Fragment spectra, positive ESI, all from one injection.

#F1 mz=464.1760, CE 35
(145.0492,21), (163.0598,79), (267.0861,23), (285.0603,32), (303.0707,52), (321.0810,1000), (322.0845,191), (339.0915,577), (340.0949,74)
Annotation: C19H30NO12+; most likely C19H26O12 as [M+NH4]+. No structure assigned. Retention 2108 s.

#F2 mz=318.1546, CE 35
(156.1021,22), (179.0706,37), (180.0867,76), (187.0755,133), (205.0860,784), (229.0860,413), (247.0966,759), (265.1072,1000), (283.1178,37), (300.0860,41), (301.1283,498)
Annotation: C14H24NO7+; most likely C14H20O7 as [M+NH4]+. No structure assigned. Retention 2069 s.
Possible structures for C14H20O7 [M+NH4]+ (probability): OCCc1ccc(OC2OC(CO)C(O)C(O)C2O)cc1 (0.31); Salidroside, OCC1OC(OCCc2ccc(O)cc2)C(O)C(O)C1O (0.07); none of these (0.62)

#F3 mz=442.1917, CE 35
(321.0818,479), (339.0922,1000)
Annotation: C17H32NO12+; most likely C17H28O12 as [M+NH4]+. No structure assigned. Retention 2023 s.

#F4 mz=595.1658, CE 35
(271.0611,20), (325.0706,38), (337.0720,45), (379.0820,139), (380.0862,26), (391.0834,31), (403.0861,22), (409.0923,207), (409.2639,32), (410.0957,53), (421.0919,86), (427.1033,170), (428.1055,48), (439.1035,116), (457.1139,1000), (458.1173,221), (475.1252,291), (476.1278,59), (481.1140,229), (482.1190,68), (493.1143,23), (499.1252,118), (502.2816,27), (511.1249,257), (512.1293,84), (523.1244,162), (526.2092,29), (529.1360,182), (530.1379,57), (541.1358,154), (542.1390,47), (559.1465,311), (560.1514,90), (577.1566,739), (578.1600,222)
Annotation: The ion is C27H31O15+. Retention 2105 s.

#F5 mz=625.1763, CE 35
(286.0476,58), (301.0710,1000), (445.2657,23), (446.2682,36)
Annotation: The ion is C28H33O16+. Retention 2117 s.

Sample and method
Listed for the study as a whole: Petroselinum crispum, blank sample
Acquired on: LTQ-FT (Thermo Fisher Scientific)
Run details: treatment: greenhouse grown, 34S labeled; cultivar: Paramount; tissue: shoot
Dataset: LC-MS analysis of parsley
Repository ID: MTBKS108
